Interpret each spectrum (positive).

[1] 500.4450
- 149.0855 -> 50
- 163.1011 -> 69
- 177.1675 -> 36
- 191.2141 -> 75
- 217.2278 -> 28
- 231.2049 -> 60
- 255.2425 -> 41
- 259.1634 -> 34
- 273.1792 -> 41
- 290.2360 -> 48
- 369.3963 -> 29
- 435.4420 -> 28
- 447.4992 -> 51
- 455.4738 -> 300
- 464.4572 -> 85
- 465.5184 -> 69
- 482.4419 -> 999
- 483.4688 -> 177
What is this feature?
Not annotated. RT 20.6 min.

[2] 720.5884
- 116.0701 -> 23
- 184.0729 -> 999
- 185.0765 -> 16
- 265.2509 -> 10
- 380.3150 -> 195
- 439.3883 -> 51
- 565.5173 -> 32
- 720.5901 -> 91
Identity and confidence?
[M+H]+ of PC O-32:0, C40H82NO7P (rule-based lipid annotation). RT 21.1 min.
Peak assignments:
- 720.5901: precursor
- 380.3150: C23H42NO3+
- 184.0729: C5H15NO4P+

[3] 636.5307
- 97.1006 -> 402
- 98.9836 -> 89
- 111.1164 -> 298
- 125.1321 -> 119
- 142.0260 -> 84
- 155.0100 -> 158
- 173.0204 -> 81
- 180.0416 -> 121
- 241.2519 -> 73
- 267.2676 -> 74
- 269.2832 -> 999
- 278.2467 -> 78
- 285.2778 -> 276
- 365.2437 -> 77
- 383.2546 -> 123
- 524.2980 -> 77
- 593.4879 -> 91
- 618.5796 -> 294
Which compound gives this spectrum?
Lipid PE O-30:0 (C35H74NO6P, [M+H]+); chains and positions are not fixed. Confidence 0.90. RT 21.3 min.
Peak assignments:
- 593.4879: C33H70O6P+ (loss of C2H5N)
- 383.2546: C18H40O6P+
- 365.2437: C18H38O5P+
- 285.2778: C18H37O2+
- 278.2467: C18H32NO+
- 269.2832: C18H37O+
- 267.2676: C18H35O+
- 241.2519: C16H33O+
- 180.0416: C5H11NO4P+
- 173.0204: C3H10O6P+
- 155.0100: C3H8O5P+
- 142.0260: C2H9NO4P+
- 125.1321: C9H17+
- 111.1164: C8H15+
- 98.9836: H4O4P+
- 97.1006: C7H13+

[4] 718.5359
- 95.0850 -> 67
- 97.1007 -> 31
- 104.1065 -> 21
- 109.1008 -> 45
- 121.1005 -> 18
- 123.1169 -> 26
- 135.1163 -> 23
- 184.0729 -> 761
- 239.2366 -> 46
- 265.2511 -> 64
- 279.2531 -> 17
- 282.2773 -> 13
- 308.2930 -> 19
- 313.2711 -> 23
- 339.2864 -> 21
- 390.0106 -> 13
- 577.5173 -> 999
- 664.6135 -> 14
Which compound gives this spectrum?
Composition C39H77NO8P+; not identified further. Confidence 1.00. RT 21.3 min.
Peak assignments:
- 577.5173: C37H69O4+ (loss of C2H8NO4P)
- 265.2511: C18H33O+
- 239.2366: C16H31O+
- 184.0729: C5H15NO4P+
- 109.1008: C8H13+
- 95.0850: C7H11+

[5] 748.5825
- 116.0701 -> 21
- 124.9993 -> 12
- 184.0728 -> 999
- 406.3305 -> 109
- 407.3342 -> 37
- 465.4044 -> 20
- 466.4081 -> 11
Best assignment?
phosphatidylcholine; PC 33:0; C41H82NO8P; [M+H]+. RT 21.3 min.
Peak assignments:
- 406.3305: C25H44NO3+
- 184.0728: C5H15NO4P+

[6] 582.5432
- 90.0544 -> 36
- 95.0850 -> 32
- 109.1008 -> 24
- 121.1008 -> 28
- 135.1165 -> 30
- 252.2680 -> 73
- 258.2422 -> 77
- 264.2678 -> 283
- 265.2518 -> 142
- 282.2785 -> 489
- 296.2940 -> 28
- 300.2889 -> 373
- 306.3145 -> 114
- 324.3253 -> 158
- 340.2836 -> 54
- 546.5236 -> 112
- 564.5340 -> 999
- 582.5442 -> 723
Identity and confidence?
Composition C36H72NO4+; not identified further. Likely class: Sphingolipids. Confidence 1.00. RT 21.4 min.
Peak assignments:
- 582.5442: precursor
- 564.5340: C36H70NO3+ (loss of H2O)
- 546.5236: C36H68NO2+ (loss of 2 H2O)
- 340.2836: C20H38NO3+
- 324.3253: C21H42NO+
- 306.3145: C21H40N+
- 300.2889: C18H38NO2+
- 282.2785: C18H36NO+
- 265.2518: C18H33O+
- 264.2678: C18H34N+
- 258.2422: C15H32NO2+
- 252.2680: C17H34N+

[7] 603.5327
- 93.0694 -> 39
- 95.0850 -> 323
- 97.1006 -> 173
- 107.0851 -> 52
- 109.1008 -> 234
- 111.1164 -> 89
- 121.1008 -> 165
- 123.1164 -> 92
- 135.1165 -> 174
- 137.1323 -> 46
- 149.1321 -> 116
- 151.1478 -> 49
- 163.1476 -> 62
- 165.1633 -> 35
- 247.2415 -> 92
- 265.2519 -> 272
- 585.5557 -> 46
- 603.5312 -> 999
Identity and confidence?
Likely formula C39H72O5 ([M+H-H2O]+, ion C39H71O4+). Confidence 0.96. RT 21.4 min.
Peak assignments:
- 603.5312: precursor
- 265.2519: C18H33O+
- 247.2415: C18H31+
- 165.1633: C12H21+
- 163.1476: C12H19+
- 151.1478: C11H19+
- 149.1321: C11H17+
- 137.1323: C10H17+
- 135.1165: C10H15+
- 123.1164: C9H15+
- 121.1008: C9H13+
- 111.1164: C8H15+
- 109.1008: C8H13+
- 107.0851: C8H11+
- 97.1006: C7H13+
- 95.0850: C7H11+
- 93.0694: C7H9+

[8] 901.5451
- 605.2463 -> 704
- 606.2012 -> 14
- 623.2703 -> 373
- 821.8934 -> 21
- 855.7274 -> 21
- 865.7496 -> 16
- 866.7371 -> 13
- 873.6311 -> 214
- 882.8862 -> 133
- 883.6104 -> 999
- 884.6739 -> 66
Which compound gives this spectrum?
Unknown. RT 21.4 min.

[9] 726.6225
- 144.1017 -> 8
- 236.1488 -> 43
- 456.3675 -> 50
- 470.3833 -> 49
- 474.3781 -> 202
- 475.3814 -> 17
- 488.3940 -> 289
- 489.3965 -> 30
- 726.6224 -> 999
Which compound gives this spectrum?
Lipid: DGTS 33:0 (C43H83NO7, [M+H]+). RT 21.9 min.
Peak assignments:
- 726.6224: precursor
- 488.3940: C27H54NO6+
- 474.3781: C26H52NO6+
- 470.3833: C27H52NO5+
- 456.3675: C26H50NO5+
- 236.1488: C10H22NO5+

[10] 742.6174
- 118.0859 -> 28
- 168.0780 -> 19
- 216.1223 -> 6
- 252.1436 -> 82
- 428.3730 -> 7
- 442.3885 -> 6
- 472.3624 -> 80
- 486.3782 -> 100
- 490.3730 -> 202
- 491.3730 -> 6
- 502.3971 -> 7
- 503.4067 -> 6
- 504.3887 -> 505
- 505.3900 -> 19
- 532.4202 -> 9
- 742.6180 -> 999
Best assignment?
Likely formula C43H83NO8 ([M+H]+, ion C43H84NO8+). Confidence 0.95. RT 21.9 min.
Peak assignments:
- 742.6180: precursor
- 504.3887: C27H54NO7+
- 490.3730: C26H52NO7+
- 486.3782: C27H52NO6+
- 472.3624: C26H50NO6+
- 252.1436: C10H22NO6+
- 118.0859: C5H12NO2+

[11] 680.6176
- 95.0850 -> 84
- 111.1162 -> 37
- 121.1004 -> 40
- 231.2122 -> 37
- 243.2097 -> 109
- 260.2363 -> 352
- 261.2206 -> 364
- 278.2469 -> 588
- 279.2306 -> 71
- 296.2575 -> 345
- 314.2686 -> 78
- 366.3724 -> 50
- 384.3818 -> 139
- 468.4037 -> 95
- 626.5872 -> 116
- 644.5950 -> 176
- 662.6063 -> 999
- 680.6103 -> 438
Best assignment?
Likely formula C42H81NO5 ([M+H]+, ion C42H82NO5+). Confidence 0.92. RT 22.1 min.
Peak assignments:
- 680.6103: precursor
- 662.6063: C42H80NO4+ (loss of H2O)
- 644.5950: C42H78NO3+ (loss of 2 H2O)
- 626.5872: C42H76NO2+ (loss of 3 H2O)
- 468.4037: C28H54NO4+
- 384.3818: C24H50NO2+
- 366.3724: C24H48NO+
- 314.2686: C18H36NO3+
- 296.2575: C18H34NO2+
- 279.2306: C18H31O2+
- 278.2469: C18H32NO+
- 261.2206: C18H29O+
- 260.2363: C18H30N+
- 243.2097: C18H27+
- 121.1004: C9H13+
- 95.0850: C7H11+

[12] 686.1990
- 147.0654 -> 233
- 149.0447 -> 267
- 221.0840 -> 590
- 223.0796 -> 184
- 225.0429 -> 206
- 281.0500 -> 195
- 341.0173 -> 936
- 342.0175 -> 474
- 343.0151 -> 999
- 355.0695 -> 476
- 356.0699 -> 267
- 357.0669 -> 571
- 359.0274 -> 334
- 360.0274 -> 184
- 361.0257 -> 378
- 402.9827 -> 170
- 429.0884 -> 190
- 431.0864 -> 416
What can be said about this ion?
Not annotated. RT 22.2 min.

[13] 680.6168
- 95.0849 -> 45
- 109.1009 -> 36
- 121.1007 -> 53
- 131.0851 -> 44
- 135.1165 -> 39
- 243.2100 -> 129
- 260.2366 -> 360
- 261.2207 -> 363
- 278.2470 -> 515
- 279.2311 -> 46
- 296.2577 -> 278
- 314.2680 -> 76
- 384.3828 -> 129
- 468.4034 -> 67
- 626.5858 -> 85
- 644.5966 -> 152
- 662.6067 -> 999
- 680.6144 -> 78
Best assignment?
Likely formula C42H81NO5 ([M+H]+, ion C42H82NO5+). Confidence 0.93. RT 22.2 min.
Peak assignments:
- 680.6144: precursor
- 662.6067: C42H80NO4+ (loss of H2O)
- 644.5966: C42H78NO3+ (loss of 2 H2O)
- 626.5858: C42H76NO2+ (loss of 3 H2O)
- 468.4034: C28H54NO4+
- 384.3828: C24H50NO2+
- 314.2680: C18H36NO3+
- 296.2577: C18H34NO2+
- 279.2311: C18H31O2+
- 278.2470: C18H32NO+
- 261.2207: C18H29O+
- 260.2366: C18H30N+
- 243.2100: C18H27+
- 131.0851: C10H11+
- 121.1007: C9H13+
- 95.0849: C7H11+

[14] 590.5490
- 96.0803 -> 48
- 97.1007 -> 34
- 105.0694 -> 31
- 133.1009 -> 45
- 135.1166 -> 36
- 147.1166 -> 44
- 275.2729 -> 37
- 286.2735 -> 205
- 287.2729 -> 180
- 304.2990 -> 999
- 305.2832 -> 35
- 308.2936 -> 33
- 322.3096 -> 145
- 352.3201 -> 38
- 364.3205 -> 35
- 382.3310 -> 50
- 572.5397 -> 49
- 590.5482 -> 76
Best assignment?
Composition C38H72NO3+; not identified further. Confidence 0.98. RT 22.2 min.
Peak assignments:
- 590.5482: precursor
- 572.5397: C38H70NO2+ (loss of H2O)
- 382.3310: C23H44NO3+
- 322.3096: C21H40NO+
- 304.2990: C21H38N+
- 287.2729: C21H35+
- 286.2735: C17H36NO2+
- 147.1166: C11H15+
- 133.1009: C10H13+
- 96.0803: C6H10N+

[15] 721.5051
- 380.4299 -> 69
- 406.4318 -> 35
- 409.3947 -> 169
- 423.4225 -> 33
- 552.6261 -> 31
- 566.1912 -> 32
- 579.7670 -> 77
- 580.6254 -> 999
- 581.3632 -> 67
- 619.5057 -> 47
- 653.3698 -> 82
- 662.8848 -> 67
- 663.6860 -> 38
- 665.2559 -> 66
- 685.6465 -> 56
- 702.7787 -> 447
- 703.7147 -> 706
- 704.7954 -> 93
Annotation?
Not annotated. RT 22.3 min.

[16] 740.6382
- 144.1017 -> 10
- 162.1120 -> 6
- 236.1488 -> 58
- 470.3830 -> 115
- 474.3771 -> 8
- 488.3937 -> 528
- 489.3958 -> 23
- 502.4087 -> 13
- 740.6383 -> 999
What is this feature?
Level 3: DGTS 34:0 | C44H85NO7 | [M+H]+. RT 22.5 min.
Peak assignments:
- 740.6383: precursor
- 488.3937: C27H54NO6+
- 470.3830: C27H52NO5+
- 236.1488: C10H22NO5+

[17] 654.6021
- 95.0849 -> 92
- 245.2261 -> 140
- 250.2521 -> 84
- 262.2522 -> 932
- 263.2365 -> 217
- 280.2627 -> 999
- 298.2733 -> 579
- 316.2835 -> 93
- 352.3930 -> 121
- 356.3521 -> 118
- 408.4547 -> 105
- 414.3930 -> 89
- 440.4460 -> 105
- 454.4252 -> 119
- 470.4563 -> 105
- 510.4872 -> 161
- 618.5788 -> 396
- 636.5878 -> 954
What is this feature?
Likely formula C40H79NO5 ([M+H]+, ion C40H80NO5+). Likely class: Sphingolipids. Confidence 0.95. RT 22.6 min.
Peak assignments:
- 618.5788: C40H76NO3+ (loss of 2 H2O)
- 510.4872: C32H64NO3+ (loss of C8H16O2)
- 470.4563: C29H60NO3+ (loss of C11H20O2)
- 454.4252: C28H56NO3+
- 440.4460: C28H58NO2+
- 414.3930: C25H52NO3+
- 408.4547: C28H58N+
- 356.3521: C22H46NO2+
- 352.3930: C24H50N+
- 316.2835: C18H38NO3+
- 298.2733: C18H36NO2+
- 280.2627: C18H34NO+
- 263.2365: C18H31O+
- 262.2522: C18H32N+
- 250.2521: C17H32N+
- 245.2261: C18H29+
- 95.0849: C7H11+

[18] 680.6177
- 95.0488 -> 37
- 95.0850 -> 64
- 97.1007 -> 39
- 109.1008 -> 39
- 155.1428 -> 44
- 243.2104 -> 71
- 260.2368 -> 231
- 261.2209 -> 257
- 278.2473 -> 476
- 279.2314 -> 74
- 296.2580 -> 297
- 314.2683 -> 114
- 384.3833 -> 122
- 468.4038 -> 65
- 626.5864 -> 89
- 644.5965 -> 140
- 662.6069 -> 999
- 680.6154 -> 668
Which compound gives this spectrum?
Composition C42H82NO5+; not identified further. Confidence 0.99. RT 22.8 min.
Peak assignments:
- 680.6154: precursor
- 662.6069: C42H80NO4+ (loss of H2O)
- 644.5965: C42H78NO3+ (loss of 2 H2O)
- 626.5864: C42H76NO2+ (loss of 3 H2O)
- 468.4038: C28H54NO4+
- 384.3833: C24H50NO2+
- 314.2683: C18H36NO3+
- 296.2580: C18H34NO2+
- 279.2314: C18H31O2+
- 278.2473: C18H32NO+
- 261.2209: C18H29O+
- 260.2368: C18H30N+
- 243.2104: C18H27+
- 155.1428: C10H19O+
- 95.0850: C7H11+

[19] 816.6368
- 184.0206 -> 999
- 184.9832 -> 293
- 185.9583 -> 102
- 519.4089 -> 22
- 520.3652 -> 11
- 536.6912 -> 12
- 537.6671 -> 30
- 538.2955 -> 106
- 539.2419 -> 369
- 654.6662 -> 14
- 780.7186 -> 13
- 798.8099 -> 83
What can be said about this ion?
Not annotated. RT 22.9 min.

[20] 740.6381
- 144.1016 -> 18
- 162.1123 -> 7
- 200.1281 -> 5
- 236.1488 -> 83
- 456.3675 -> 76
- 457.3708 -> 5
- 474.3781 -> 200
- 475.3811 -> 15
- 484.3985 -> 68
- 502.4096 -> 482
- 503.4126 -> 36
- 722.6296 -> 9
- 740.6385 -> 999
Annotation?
DGTS 34:0, C44H85NO7, [M+H]+; DGTS or DGTA betaine lipid by its class-specific fragments. RT 22.9 min.
Peak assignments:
- 740.6385: precursor
- 502.4096: C28H56NO6+
- 484.3985: C28H54NO5+
- 474.3781: C26H52NO6+
- 456.3675: C26H50NO5+
- 236.1488: C10H22NO5+

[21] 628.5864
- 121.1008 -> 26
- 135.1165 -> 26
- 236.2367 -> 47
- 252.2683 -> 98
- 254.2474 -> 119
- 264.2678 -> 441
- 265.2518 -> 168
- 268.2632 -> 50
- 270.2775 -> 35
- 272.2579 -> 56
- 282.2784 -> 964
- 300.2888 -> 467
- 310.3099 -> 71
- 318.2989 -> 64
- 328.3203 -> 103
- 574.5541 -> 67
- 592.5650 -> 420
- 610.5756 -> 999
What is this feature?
Likely formula C38H77NO5 ([M+H]+, ion C38H78NO5+). Confidence 0.99. RT 22.9 min.
Peak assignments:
- 610.5756: C38H76NO4+ (loss of H2O)
- 592.5650: C38H74NO3+ (loss of 2 H2O)
- 574.5541: C38H72NO2+ (loss of 3 H2O)
- 328.3203: C20H42NO2+
- 318.2989: C18H40NO3+
- 310.3099: C20H40NO+
- 300.2888: C18H38NO2+
- 282.2784: C18H36NO+
- 272.2579: C16H34NO2+
- 268.2632: C17H34NO+
- 265.2518: C18H33O+
- 264.2678: C18H34N+
- 254.2474: C16H32NO+
- 252.2683: C17H34N+
- 236.2367: C16H30N+

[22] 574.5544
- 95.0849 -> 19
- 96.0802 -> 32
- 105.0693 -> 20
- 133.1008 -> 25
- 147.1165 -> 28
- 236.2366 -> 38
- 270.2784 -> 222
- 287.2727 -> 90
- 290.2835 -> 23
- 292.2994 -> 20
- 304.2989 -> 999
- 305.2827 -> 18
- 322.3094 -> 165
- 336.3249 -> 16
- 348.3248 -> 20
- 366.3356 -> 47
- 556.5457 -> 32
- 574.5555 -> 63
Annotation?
Composition C38H72NO2+; not identified further. Confidence 0.98. RT 22.9 min.
Peak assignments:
- 574.5555: precursor
- 366.3356: C23H44NO2+
- 322.3094: C21H40NO+
- 304.2989: C21H38N+
- 287.2727: C21H35+
- 270.2784: C17H36NO+

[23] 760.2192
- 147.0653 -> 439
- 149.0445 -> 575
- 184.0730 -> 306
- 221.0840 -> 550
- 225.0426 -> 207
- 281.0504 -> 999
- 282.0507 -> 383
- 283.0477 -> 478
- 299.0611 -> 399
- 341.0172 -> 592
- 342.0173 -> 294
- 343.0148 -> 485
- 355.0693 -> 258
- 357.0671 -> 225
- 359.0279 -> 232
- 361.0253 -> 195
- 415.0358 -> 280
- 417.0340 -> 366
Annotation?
Not annotated. RT 23.0 min.

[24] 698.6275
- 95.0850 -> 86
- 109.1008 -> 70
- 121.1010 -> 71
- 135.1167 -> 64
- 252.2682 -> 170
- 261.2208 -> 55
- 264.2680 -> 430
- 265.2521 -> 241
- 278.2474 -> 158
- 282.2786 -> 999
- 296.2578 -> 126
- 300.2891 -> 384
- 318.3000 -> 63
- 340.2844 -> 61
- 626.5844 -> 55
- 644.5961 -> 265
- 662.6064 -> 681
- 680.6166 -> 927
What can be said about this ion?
Likely formula C42H83NO6 ([M+H]+, ion C42H84NO6+). Confidence 0.97. RT 23.0 min.
Peak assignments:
- 680.6166: C42H82NO5+ (loss of H2O)
- 662.6064: C42H80NO4+ (loss of 2 H2O)
- 644.5961: C42H78NO3+ (loss of 3 H2O)
- 626.5844: C42H76NO2+ (loss of H8O4)
- 340.2844: C20H38NO3+
- 318.3000: C18H40NO3+
- 300.2891: C18H38NO2+
- 296.2578: C18H34NO2+
- 282.2786: C18H36NO+
- 278.2474: C18H32NO+
- 265.2521: C18H33O+
- 264.2680: C18H34N+
- 261.2208: C18H29O+
- 252.2682: C17H34N+
- 135.1167: C10H15+
- 121.1010: C9H13+
- 109.1008: C8H13+
- 95.0850: C7H11+

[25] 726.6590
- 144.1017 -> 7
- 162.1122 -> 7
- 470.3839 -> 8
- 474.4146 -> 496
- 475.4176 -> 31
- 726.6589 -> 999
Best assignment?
Composition C44H88NO6+; not identified further. Confidence 0.96. RT 23.1 min.
Peak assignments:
- 726.6589: precursor
- 474.4146: C27H56NO5+

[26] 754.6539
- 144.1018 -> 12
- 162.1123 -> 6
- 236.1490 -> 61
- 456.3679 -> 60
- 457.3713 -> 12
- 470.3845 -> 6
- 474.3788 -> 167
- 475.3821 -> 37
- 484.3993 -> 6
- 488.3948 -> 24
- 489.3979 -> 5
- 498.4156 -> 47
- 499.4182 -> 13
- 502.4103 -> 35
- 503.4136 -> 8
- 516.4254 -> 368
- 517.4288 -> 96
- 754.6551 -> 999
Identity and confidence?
DGTS or DGTA betaine lipid; DGTS 35:0; C45H87NO7; [M+H]+. Only the total of carbons and double bonds is known. RT 23.1 min.
Peak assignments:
- 754.6551: precursor
- 516.4254: C29H58NO6+
- 502.4103: C28H56NO6+
- 498.4156: C29H56NO5+
- 488.3948: C27H54NO6+
- 474.3788: C26H52NO6+
- 456.3679: C26H50NO5+
- 236.1490: C10H22NO5+

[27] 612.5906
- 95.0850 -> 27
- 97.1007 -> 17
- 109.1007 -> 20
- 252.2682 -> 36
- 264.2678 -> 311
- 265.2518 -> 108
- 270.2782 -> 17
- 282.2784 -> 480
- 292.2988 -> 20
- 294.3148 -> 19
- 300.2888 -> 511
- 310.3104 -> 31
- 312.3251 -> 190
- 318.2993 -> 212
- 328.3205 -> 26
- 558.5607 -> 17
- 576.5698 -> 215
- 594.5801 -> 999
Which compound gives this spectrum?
Likely formula C38H77NO4 ([M+H]+, ion C38H78NO4+). Confidence 1.00. RT 23.2 min.
Peak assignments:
- 594.5801: C38H76NO3+ (loss of H2O)
- 576.5698: C38H74NO2+ (loss of 2 H2O)
- 318.2993: C18H40NO3+
- 312.3251: C20H42NO+
- 300.2888: C18H38NO2+
- 282.2784: C18H36NO+
- 265.2518: C18H33O+
- 264.2678: C18H34N+

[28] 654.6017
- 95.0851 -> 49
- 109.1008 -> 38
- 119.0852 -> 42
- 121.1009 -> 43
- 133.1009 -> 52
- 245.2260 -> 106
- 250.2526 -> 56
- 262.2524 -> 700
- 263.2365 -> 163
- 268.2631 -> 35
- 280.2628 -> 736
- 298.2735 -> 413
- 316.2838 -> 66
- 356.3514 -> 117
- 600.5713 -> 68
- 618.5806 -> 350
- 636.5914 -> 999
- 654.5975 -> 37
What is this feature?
Likely formula C40H79NO5 ([M+H]+, ion C40H80NO5+). Confidence 0.97. RT 23.3 min.
Peak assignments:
- 654.5975: precursor
- 636.5914: C40H78NO4+ (loss of H2O)
- 618.5806: C40H76NO3+ (loss of 2 H2O)
- 600.5713: C40H74NO2+ (loss of 3 H2O)
- 356.3514: C22H46NO2+
- 316.2838: C18H38NO3+
- 298.2735: C18H36NO2+
- 280.2628: C18H34NO+
- 263.2365: C18H31O+
- 262.2524: C18H32N+
- 250.2526: C17H32N+
- 245.2260: C18H29+
- 133.1009: C10H13+
- 121.1009: C9H13+
- 119.0852: C9H11+
- 95.0851: C7H11+

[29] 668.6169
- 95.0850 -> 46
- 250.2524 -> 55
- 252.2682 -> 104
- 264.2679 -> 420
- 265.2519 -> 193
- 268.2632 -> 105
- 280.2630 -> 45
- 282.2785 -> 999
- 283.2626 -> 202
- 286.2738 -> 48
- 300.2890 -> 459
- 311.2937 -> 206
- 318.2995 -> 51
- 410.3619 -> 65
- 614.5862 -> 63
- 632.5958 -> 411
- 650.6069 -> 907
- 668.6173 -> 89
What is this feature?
Lipid Cer 41:1;O4 (C41H81NO5, [M+H]+); chains and positions are not fixed. Confidence 0.98. RT 23.3 min.
Peak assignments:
- 668.6173: precursor
- 650.6069: C41H80NO4+ (loss of H2O)
- 632.5958: C41H78NO3+ (loss of 2 H2O)
- 614.5862: C41H76NO2+ (loss of 3 H2O)
- 410.3619: C25H48NO3+
- 318.2995: C18H40NO3+
- 311.2937: C20H39O2+
- 300.2890: C18H38NO2+
- 286.2738: C17H36NO2+
- 283.2626: C18H35O2+
- 282.2785: C18H36NO+
- 280.2630: C18H34NO+
- 268.2632: C17H34NO+
- 265.2519: C18H33O+
- 264.2679: C18H34N+
- 252.2682: C17H34N+
- 250.2524: C17H32N+
- 95.0850: C7H11+

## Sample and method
Source given for the study: soil microbial community
Acquired on: LTQ Orbitrap Velos Pro
Method: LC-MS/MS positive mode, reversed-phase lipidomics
Material: arid grassland soil
Treatment: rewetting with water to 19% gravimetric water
Time: 180 min after wet-up
Title: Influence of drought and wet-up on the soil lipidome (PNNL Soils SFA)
